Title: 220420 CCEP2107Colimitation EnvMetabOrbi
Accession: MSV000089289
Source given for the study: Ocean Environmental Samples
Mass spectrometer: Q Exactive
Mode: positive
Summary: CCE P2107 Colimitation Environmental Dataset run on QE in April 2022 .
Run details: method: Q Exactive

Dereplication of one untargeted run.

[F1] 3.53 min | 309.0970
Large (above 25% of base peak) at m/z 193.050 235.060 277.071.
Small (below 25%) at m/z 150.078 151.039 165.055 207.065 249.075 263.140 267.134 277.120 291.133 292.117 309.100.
Likely formula C15H16O7 ([M+H]+, ion C15H17O7+).
Peaks:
  151.039 C8H7O3+ loss of C7H10O4
  193.050 C10H9O4+ loss of C5H8O3
  207.065 C11H11O4+ loss of C4H6O3
  235.060 C12H11O5+ loss of C3H6O2
  249.075 C13H13O5+ loss of C2H4O2
  277.071 C14H13O6+ loss of CH4O
  309.100 C15H17O7+ precursor

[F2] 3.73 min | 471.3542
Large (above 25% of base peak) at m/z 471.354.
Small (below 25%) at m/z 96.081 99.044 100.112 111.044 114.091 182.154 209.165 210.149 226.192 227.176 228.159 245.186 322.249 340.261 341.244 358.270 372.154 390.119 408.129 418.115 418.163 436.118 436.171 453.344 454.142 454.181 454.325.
Likely formula C24H46N4O5 ([M+H]+, ion C24H47N4O5+).
Peaks:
  96.081 C6H10N+
  99.044 C5H7O2+
  100.112 C6H14N+
  111.044 C6H7O2+
  114.091 C6H12NO+
  182.154 C11H20NO+
  209.165 C12H21N2O+
  210.149 C12H20NO2+
  226.192 C12H24N3O+
  227.176 C12H23N2O2+
  228.159 C12H22NO3+
  245.186 C12H25N2O3+
  322.249 C18H32N3O2+ loss of C6H15NO3
  341.244 C18H33N2O4+ loss of C6H14N2O
  358.270 C18H36N3O4+ loss of C6H11NO
  453.344 C24H45N4O4+ loss of H2O
  471.354 C24H47N4O5+ precursor

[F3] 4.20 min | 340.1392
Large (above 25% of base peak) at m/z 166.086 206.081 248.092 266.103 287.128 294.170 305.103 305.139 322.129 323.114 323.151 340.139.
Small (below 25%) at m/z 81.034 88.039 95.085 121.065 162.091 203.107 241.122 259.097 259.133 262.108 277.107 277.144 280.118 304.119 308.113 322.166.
The ion is C16H22NO7+.
Peaks:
  81.034 C5H5O+
  88.039 C3H6NO2+
  95.085 C7H11+
  121.065 C8H9O+
  162.091 C10H12NO+ loss of C6H10O6
  166.086 C9H12NO2+ loss of C7H10O5
  203.107 C13H15O2+ loss of C3H7NO5
  206.081 C11H12NO3+ loss of C5H10O4
  248.092 C13H14NO4+ loss of C3H8O3
  259.097 C15H15O4+ loss of CH7NO3
  262.108 C14H16NO4+ loss of C2H6O3
  266.103 C13H16NO5+ loss of C3H6O2
  277.107 C15H17O5+ loss of CH5NO2
  280.118 C14H18NO5+ loss of C2H4O2
  304.119 C16H18NO5+ loss of 2 H2O
  305.103 C16H17O6+ loss of H2O + NH3
  308.113 C15H18NO6+ loss of CH4O
  322.129 C16H20NO6+ loss of H2O
  340.139 C16H22NO7+ precursor

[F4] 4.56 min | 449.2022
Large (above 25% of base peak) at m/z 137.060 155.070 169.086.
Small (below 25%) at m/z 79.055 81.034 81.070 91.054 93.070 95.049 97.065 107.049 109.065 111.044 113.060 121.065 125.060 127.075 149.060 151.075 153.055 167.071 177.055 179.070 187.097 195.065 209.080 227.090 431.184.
Likely formula C20H32O11 ([M+H]+, ion C20H33O11+).
Peaks:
  79.055 C6H7+
  81.034 C5H5O+
  81.070 C6H9+
  91.054 C7H7+
  93.070 C7H9+
  95.049 C6H7O+
  97.065 C6H9O+
  107.049 C7H7O+
  109.065 C7H9O+
  111.044 C6H7O2+
  113.060 C6H9O2+
  121.065 C8H9O+
  125.060 C7H9O2+
  127.075 C7H11O2+
  137.060 C8H9O2+
  149.060 C9H9O2+
  151.075 C9H11O2+
  153.055 C8H9O3+
  155.070 C8H11O3+
  167.071 C9H11O3+
  169.086 C9H13O3+
  177.055 C10H9O3+
  179.070 C10H11O3+
  187.097 C9H15O4+
  195.065 C10H11O4+
  209.080 C11H13O4+

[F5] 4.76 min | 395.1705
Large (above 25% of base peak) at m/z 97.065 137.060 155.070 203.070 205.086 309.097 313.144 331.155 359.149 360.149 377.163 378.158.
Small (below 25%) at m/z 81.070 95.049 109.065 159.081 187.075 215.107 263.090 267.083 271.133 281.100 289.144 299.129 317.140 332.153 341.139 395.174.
Likely formula C20H26O8 ([M+H]+, ion C20H27O8+).
Peaks:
  81.070 C6H9+
  95.049 C6H7O+
  97.065 C6H9O+
  109.065 C7H9O+
  137.060 C8H9O2+
  155.070 C8H11O3+
  159.081 C11H11O+
  187.075 C12H11O2+
  203.070 C12H11O3+ loss of C8H16O5
  205.086 C12H13O3+ loss of C8H14O5
  215.107 C14H15O2+ loss of C6H12O6
  271.133 C17H19O3+ loss of C3H8O5
  289.144 C17H21O4+ loss of C3H6O4
  299.129 C18H19O4+ loss of C2H8O4
  309.097 C15H17O7+ loss of C5H10O
  313.144 C19H21O4+ loss of CH6O4
  331.155 C19H23O5+ loss of CH2O2 + H2O
  341.139 C20H21O5+ loss of 3 H2O
  359.149 C20H23O6+ loss of 2 H2O
  395.174 C20H27O8+ precursor

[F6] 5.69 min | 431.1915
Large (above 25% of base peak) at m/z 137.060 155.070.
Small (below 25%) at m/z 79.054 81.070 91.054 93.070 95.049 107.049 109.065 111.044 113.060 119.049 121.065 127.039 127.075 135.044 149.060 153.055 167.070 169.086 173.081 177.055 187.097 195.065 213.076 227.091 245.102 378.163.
Likely formula C20H30O10 ([M+H]+, ion C20H31O10+).
Peaks:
  79.054 C6H7+
  81.070 C6H9+
  91.054 C7H7+
  93.070 C7H9+
  95.049 C6H7O+
  109.065 C7H9O+
  111.044 C6H7O2+
  113.060 C6H9O2+
  121.065 C8H9O+
  127.075 C7H11O2+
  137.060 C8H9O2+
  149.060 C9H9O2+
  153.055 C8H9O3+
  155.070 C8H11O3+
  167.070 C9H11O3+
  169.086 C9H13O3+
  173.081 C8H13O4+
  187.097 C9H15O4+
  195.065 C10H11O4+
  213.076 C10H13O5+
  227.091 C11H15O5+
  245.102 C11H17O6+ loss of C9H14O4

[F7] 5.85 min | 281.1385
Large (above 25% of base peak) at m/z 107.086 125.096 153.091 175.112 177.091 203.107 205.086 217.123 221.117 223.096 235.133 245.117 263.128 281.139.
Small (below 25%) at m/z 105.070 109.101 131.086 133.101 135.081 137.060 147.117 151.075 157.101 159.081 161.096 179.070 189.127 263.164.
Likely formula C15H20O5 ([M+H]+, ion C15H21O5+).
Peaks:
  105.070 C8H9+ loss of C7H12O5
  107.086 C8H11+ loss of C7H10O5
  109.101 C8H13+ loss of C7H8O5
  125.096 C8H13O+ loss of C7H8O4
  131.086 C10H11+ loss of C5H10O5
  135.081 C9H11O+ loss of C6H10O4
  137.060 C8H9O2+ loss of C7H12O3
  147.117 C11H15+ loss of C4H6O5
  151.075 C9H11O2+ loss of C6H10O3
  153.091 C9H13O2+ loss of C6H8O3
  157.101 C12H13+ loss of C3H8O5
  159.081 C11H11O+ loss of C4H10O4
  161.096 C11H13O+ loss of C4H8O4
  175.112 C12H15O+ loss of C3H6O4
  177.091 C11H13O2+ loss of C4H8O3
  179.070 C10H11O3+ loss of C5H10O2
  189.127 C13H17O+ loss of C2H4O4
  203.107 C13H15O2+ loss of C2H6O3
  205.086 C12H13O3+ loss of C3H8O2
  217.123 C14H17O2+ loss of CH2O2 + H2O
  221.117 C13H17O3+ loss of C2H4O2
  223.096 C12H15O4+ loss of C3H6O
  235.133 C14H19O3+ loss of CH2O2
  245.117 C15H17O3+ loss of 2 H2O
  263.128 C15H19O4+ loss of H2O
  281.139 C15H21O5+ precursor

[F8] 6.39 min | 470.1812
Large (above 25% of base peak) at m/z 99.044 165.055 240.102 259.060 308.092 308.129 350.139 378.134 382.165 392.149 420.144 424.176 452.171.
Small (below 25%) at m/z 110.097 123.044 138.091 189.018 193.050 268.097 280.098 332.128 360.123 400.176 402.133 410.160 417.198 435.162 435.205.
The ion is C25H28NO8+.
Peaks:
  99.044 C5H7O2+
  110.097 C7H12N+
  123.044 C7H7O2+
  138.091 C8H12NO+
  165.055 C9H9O3+
  193.050 C10H9O4+
  240.102 C15H14NO2+
  259.060 C14H11O5+
  268.097 C16H14NO3+
  280.098 C17H14NO3+ loss of C8H14O5
  308.092 C18H14NO4+ loss of C7H14O4
  308.129 C19H18NO3+ loss of C6H10O5
  332.128 C21H18NO3+ loss of C4H10O5
  350.139 C21H20NO4+ loss of C4H8O4
  360.123 C22H18NO4+ loss of C3H10O4
  378.134 C22H20NO5+ loss of C3H8O3
  382.165 C22H24NO5+ loss of C3H4O3
  392.149 C23H22NO5+ loss of C2H6O3
  400.176 C22H26NO6+ loss of C3H2O2
  402.133 C24H20NO5+ loss of CH8O3
  410.160 C23H24NO6+ loss of C2H4O2
  420.144 C24H22NO6+ loss of CH6O2
  424.176 C24H26NO6+ loss of CH2O2
  452.171 C25H26NO7+ loss of H2O

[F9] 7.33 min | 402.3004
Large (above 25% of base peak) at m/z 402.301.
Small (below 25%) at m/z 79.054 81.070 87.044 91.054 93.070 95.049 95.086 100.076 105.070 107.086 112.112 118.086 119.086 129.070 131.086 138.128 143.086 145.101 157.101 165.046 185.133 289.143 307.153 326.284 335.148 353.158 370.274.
The ion is C25H40NO3+.
Peaks:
  79.054 C6H7+
  81.070 C6H9+
  87.044 C4H7O2+
  91.054 C7H7+
  93.070 C7H9+
  95.049 C6H7O+
  95.086 C7H11+
  100.076 C5H10NO+
  105.070 C8H9+
  107.086 C8H11+
  112.112 C7H14N+
  118.086 C5H12NO2+
  119.086 C9H11+
  129.070 C10H9+
  131.086 C10H11+
  138.128 C9H16N+
  143.086 C11H11+
  145.101 C11H13+
  157.101 C12H13+
  185.133 C14H17+
  326.284 C23H36N+ loss of C2H4O3
  370.274 C24H36NO2+ loss of CH4O
  402.301 C25H40NO3+ precursor

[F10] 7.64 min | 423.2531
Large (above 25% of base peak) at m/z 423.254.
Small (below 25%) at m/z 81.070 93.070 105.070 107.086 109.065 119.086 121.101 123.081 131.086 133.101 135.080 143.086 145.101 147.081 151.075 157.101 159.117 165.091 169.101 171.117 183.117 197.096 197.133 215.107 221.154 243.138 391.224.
The ion is C27H35O4+.
Peaks:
  81.070 C6H9+
  93.070 C7H9+
  105.070 C8H9+
  107.086 C8H11+
  109.065 C7H9O+
  119.086 C9H11+
  123.081 C8H11O+
  131.086 C10H11+
  135.080 C9H11O+
  143.086 C11H11+
  145.101 C11H13+
  147.081 C10H11O+
  151.075 C9H11O2+
  157.101 C12H13+
  159.117 C12H15+
  165.091 C10H13O2+
  169.101 C13H13+
  171.117 C13H15+
  183.117 C14H15+
  197.096 C14H13O+
  197.133 C15H17+
  215.107 C14H15O2+
  221.154 C14H21O2+
  243.138 C16H19O2+ loss of C11H16O2
  423.254 C27H35O4+ precursor

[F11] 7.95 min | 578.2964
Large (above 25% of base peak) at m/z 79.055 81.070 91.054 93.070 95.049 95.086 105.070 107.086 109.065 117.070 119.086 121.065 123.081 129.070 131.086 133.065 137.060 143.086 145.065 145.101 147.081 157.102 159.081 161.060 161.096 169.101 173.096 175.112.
The ion is C30H44NO10+.
Peaks:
  79.055 C6H7+
  81.070 C6H9+
  91.054 C7H7+
  93.070 C7H9+
  95.049 C6H7O+
  95.086 C7H11+
  105.070 C8H9+
  107.086 C8H11+
  109.065 C7H9O+
  117.070 C9H9+
  119.086 C9H11+
  121.065 C8H9O+
  123.081 C8H11O+
  129.070 C10H9+
  131.086 C10H11+
  133.065 C9H9O+
  137.060 C8H9O2+
  143.086 C11H11+
  145.065 C10H9O+
  145.101 C11H13+
  147.081 C10H11O+
  157.102 C12H13+
  159.081 C11H11O+
  161.060 C10H9O2+
  161.096 C11H13O+
  169.101 C13H13+
  173.096 C12H13O+
  175.112 C12H15O+

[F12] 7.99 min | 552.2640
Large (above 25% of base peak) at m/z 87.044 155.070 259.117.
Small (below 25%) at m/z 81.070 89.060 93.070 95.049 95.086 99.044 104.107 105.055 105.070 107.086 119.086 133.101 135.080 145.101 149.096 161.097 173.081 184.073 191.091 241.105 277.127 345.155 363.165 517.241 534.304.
Likely formula C24H38O13 ([M+NH4]+, ion C24H42NO13+).
Peaks:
  81.070 C6H9+
  87.044 C4H7O2+
  89.060 C4H9O2+
  93.070 C7H9+
  95.049 C6H7O+
  95.086 C7H11+
  99.044 C5H7O2+
  105.055 C4H9O3+
  105.070 C8H9+
  107.086 C8H11+
  119.086 C9H11+
  135.080 C9H11O+
  145.101 C11H13+
  149.096 C10H13O+
  155.070 C8H11O3+
  161.097 C11H13O+
  173.081 C8H13O4+
  191.091 C8H15O5+
  259.117 C12H19O6+
  345.155 C16H25O8+
  363.165 C16H27O9+ loss of C8H15NO4
Structure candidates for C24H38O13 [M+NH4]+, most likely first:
  50% CC(O)CC(=O)OC(C)CC(=O)OC(C)CC(=O)OC(C)CC(=O)OC(C)CC(=O)OC(C)CC(=O)O
  50% other

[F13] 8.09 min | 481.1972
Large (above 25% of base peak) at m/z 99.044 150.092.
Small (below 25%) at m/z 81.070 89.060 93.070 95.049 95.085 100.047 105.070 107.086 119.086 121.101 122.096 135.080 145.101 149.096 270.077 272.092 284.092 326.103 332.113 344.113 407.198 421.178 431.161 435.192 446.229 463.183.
Likely formula C26H28N2O7 ([M+H]+, ion C26H29N2O7+).
Peaks:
  81.070 C6H9+
  99.044 C5H7O2+
  105.070 C8H9+
  122.096 C8H12N+
  135.080 C9H11O+
  145.101 C11H13+
  149.096 C10H13O+
  150.092 C9H12NO+
  270.077 C15H12NO4+
  272.092 C15H14NO4+
  284.092 C16H14NO4+ loss of C10H15NO3
  326.103 C18H16NO5+ loss of C8H13NO2
  344.113 C18H18NO6+ loss of C8H11NO
  407.198 C24H27N2O4+ loss of C2H2O3
  431.161 C25H23N2O5+ loss of CH6O2
  435.192 C25H27N2O5+ loss of CH2O2

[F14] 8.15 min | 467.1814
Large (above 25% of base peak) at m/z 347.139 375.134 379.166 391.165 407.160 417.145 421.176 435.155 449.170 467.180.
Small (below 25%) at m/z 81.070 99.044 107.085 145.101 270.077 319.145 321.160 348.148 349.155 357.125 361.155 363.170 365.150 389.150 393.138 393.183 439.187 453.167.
Likely formula C25H26N2O7 ([M+H]+, ion C25H27N2O7+).
Peaks:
  319.145 C20H19N2O2+ loss of C5H8O5
  321.160 C20H21N2O2+ loss of C5H6O5
  347.139 C21H19N2O3+ loss of C4H8O4
  349.155 C21H21N2O3+ loss of C4H6O4
  357.125 C22H17N2O3+ loss of C3H10O4
  361.155 C22H21N2O3+ loss of C3H6O4
  363.170 C22H23N2O3+ loss of C3H4O4
  365.150 C21H21N2O4+ loss of C4H6O3
  375.134 C22H19N2O4+ loss of C3H8O3
  379.166 C22H23N2O4+ loss of C3H4O3
  389.150 C23H21N2O4+ loss of C2H6O3
  391.165 C23H23N2O4+ loss of C2H4O3
  407.160 C23H23N2O5+ loss of C2H4O2
  417.145 C24H21N2O5+ loss of CH6O2
  421.176 C24H25N2O5+ loss of CH2O2
  435.155 C24H23N2O6+ loss of CH4O
  439.187 C24H27N2O6+ loss of CO
  449.170 C25H25N2O6+ loss of H2O
  467.180 C25H27N2O7+ precursor

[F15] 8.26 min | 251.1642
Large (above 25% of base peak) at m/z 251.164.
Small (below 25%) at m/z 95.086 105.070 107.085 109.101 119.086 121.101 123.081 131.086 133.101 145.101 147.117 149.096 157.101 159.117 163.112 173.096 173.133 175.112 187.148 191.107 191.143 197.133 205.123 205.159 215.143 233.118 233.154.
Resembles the [M+H]+ spectrum of Damsin (C=C1C(=O)OC2C1CCC(C)C1CCC(=O)C12C, m/z 249.1485); the precursor differs by +H2. Ion C15H23O3+, neutral C15H22O3. Probably two more hydrogens (a reduced form); the site is not known. Treat the relationship as a lead only.
Peaks:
  95.086 C7H11+ loss of C8H12O3
  105.070 C8H9+ loss of C7H14O3
  107.085 C8H11+ loss of C7H12O3
  109.101 C8H13+ loss of C7H10O3
  119.086 C9H11+ loss of C6H12O3
  123.081 C8H11O+ loss of C7H12O2
  131.086 C10H11+ loss of C5H12O3
  145.101 C11H13+ loss of C4H10O3
  147.117 C11H15+ loss of C4H8O3
  149.096 C10H13O+ loss of C5H10O2
  157.101 C12H13+ loss of C3H10O3
  159.117 C12H15+ loss of C3H8O3
  163.112 C11H15O+ loss of C4H8O2
  173.096 C12H13O+ loss of C3H10O2
  173.133 C13H17+ loss of C2H6O3
  175.112 C12H15O+ loss of C3H8O2
  187.148 C14H19+ loss of CH2O2 + H2O
  191.107 C12H15O2+ loss of C3H8O
  191.143 C13H19O+ loss of C2H4O2
  197.133 C15H17+ loss of 3 H2O
  205.159 C14H21O+ loss of CH2O2
  215.143 C15H19O+ loss of 2 H2O
  233.154 C15H21O2+ loss of H2O
  251.164 C15H23O3+ precursor

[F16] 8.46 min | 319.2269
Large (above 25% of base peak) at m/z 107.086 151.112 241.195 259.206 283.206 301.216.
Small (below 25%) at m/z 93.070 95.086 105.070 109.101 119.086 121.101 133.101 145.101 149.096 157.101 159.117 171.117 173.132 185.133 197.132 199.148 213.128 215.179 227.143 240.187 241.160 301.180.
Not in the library, but it fragments like 9-acetyl-17-hydroxy-10,14-dimethyl-20-oxahexacyclo[11.9.0.0<2,10>.0<4,9>.0<14, 19>.0<19,21>]docosane (CC(=O)C12CCCCC1CC1C3CC4OC45CC(O)CCC5(C)C3CCC12C) offset by -68.0626 = -C5H8. Likely C20H30O3, observed as [M+H]+. The scaffold is a hypothesis.
Peaks:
  93.070 C7H9+
  95.086 C7H11+
  105.070 C8H9+
  107.086 C8H11+
  109.101 C8H13+
  119.086 C9H11+
  145.101 C11H13+ loss of C9H18O3
  149.096 C10H13O+ loss of C10H18O2
  151.112 C10H15O+ loss of C10H16O2
  157.101 C12H13+ loss of C8H18O3
  159.117 C12H15+ loss of C8H16O3
  171.117 C13H15+ loss of C7H16O3
  173.132 C13H17+ loss of C7H14O3
  185.133 C14H17+ loss of C6H14O3
  199.148 C15H19+ loss of C5H12O3
  215.179 C16H23+ loss of C4H8O3
  241.195 C18H25+ loss of C2H6O3
  259.206 C18H27O+ loss of C2H4O2
  283.206 C20H27O+ loss of 2 H2O
  301.216 C20H29O2+ loss of H2O

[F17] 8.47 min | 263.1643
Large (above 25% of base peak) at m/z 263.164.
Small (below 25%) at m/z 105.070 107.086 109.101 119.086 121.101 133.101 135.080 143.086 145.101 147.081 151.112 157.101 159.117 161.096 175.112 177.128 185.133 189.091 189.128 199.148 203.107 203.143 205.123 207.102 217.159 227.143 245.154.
Level 3: related to the [M+H-H2O]+ ion of Walleminone, C=C1CC(O)C(O)C(C)C(=O)CC2C1CC2(C)C, with +CO (+27.9949 Da). Ion formula C16H23O3+. Treat the relationship as a lead only.
Peaks:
  105.070 C8H9+ loss of C8H14O3
  107.086 C8H11+ loss of C8H12O3
  109.101 C8H13+ loss of C8H10O3
  119.086 C9H11+ loss of C7H12O3
  135.080 C9H11O+ loss of C7H12O2
  143.086 C11H11+ loss of C5H12O3
  145.101 C11H13+ loss of C5H10O3
  147.081 C10H11O+ loss of C6H12O2
  151.112 C10H15O+ loss of C6H8O2
  157.101 C12H13+ loss of C4H10O3
  159.117 C12H15+ loss of C4H8O3
  161.096 C11H13O+ loss of C5H10O2
  175.112 C12H15O+ loss of C4H8O2
  177.128 C12H17O+ loss of C4H6O2
  189.091 C12H13O2+ loss of C4H10O
  189.128 C13H17O+ loss of C3H6O2
  199.148 C15H19+ loss of CH2O2 + H2O
  203.107 C13H15O2+ loss of C3H8O
  203.143 C14H19O+ loss of C2H4O2
  205.123 C13H17O2+ loss of C3H6O
  207.102 C12H15O3+ loss of C4H8
  217.159 C15H21O+ loss of CH2O2
  227.143 C16H19O+ loss of 2 H2O
  245.154 C16H21O2+ loss of H2O
  263.164 C16H23O3+ precursor

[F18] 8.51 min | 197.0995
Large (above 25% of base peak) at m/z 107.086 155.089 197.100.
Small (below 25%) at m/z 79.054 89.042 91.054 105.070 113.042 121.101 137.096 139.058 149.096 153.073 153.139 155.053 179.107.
The ion is C11H17OS+.
Peaks:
  89.042 C4H9S+ loss of C7H8O
  107.086 C8H11+ loss of C3H6OS
  113.042 C6H9S+ loss of C5H8O
  149.096 C10H13O+ loss of CH4S
  153.073 C9H13S+ loss of C2H4O
  155.053 C8H11OS+ loss of C3H6
  155.089 C9H15S+ loss of C2H2O
  197.100 C11H17OS+ precursor

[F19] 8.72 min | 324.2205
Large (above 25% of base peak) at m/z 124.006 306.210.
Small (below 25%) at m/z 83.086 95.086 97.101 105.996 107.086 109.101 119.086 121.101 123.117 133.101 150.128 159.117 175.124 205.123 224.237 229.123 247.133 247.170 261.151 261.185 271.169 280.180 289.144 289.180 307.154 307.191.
Likely formula C15H33NO4S ([M+H]+, ion C15H34NO4S+). Likely class: Organic sulfonic acids and derivatives.
Peaks:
  83.086 C6H11+
  95.086 C7H11+
  97.101 C7H13+
  105.996 C2H4NO2S+
  109.101 C8H13+
  123.117 C9H15+
  124.006 C2H6NO3S+
  150.128 C10H16N+ loss of C5H18O4S
  224.237 C15H30N+ loss of H4O4S
  306.210 C15H32NO3S+ loss of H2O
Structure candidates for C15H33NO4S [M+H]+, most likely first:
  13% CCCCCCCCCCCCC(O)C(N)CS(=O)(=O)O (in silico)
  3% CC(C)CCCCCCCCCC(O)C(N)CS(=O)(=O)O (in silico)
  84% other

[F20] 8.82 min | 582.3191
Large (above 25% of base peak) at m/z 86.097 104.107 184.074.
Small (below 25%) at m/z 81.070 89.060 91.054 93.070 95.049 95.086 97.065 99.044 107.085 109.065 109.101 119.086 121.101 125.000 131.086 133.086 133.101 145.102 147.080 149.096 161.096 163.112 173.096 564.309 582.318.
Ion formula probably C30H49NO8P+.
Peaks:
  86.097 C5H12N+
  93.070 C7H9+
  104.107 C5H14NO+
  107.085 C8H11+
  119.086 C9H11+
  125.000 C2H6O4P+
  184.074 C5H15NO4P+
  564.309 C30H47NO7P+ loss of H2O
  582.318 C30H49NO8P+ precursor

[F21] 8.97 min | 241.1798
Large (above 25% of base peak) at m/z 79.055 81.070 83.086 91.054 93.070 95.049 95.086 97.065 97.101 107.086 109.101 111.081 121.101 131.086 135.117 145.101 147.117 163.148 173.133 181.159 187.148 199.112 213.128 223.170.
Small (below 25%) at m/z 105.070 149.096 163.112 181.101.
The ion is C14H25O3+.
Peaks:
  79.055 C6H7+ loss of C8H18O3
  81.070 C6H9+ loss of C8H16O3
  83.086 C6H11+ loss of C8H14O3
  91.054 C7H7+ loss of C7H18O3
  93.070 C7H9+ loss of C7H16O3
  95.049 C6H7O+ loss of C8H18O2
  95.086 C7H11+ loss of C7H14O3
  97.065 C6H9O+ loss of C8H16O2
  97.101 C7H13+ loss of C7H12O3
  105.070 C8H9+ loss of C6H16O3
  107.086 C8H11+ loss of C6H14O3
  109.101 C8H13+ loss of C6H12O3
  111.081 C7H11O+ loss of C7H14O2
  131.086 C10H11+ loss of C4H14O3
  135.117 C10H15+ loss of C4H10O3
  145.101 C11H13+ loss of C3H12O3
  147.117 C11H15+ loss of C3H10O3
  163.112 C11H15O+ loss of C3H10O2
  163.148 C12H19+ loss of C2H6O3
  173.133 C13H17+ loss of CH8O3
  181.159 C12H21O+ loss of C2H4O2
  187.148 C14H19+ loss of 3 H2O
  223.170 C14H23O2+ loss of H2O

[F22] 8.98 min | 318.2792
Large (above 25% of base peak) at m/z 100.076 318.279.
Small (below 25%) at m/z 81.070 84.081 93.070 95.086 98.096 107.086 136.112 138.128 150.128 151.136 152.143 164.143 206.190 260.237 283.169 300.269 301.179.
The ion is C21H36NO+.
Peaks:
  84.081 C5H10N+
  100.076 C5H10NO+
  138.128 C9H16N+ loss of C12H20O
  152.143 C10H18N+ loss of C11H18O
  164.143 C11H18N+ loss of C10H18O
  206.190 C14H24N+ loss of C7H12O
  260.237 C18H30N+ loss of C3H6O
  300.269 C21H34N+ loss of H2O
  318.279 C21H36NO+ precursor
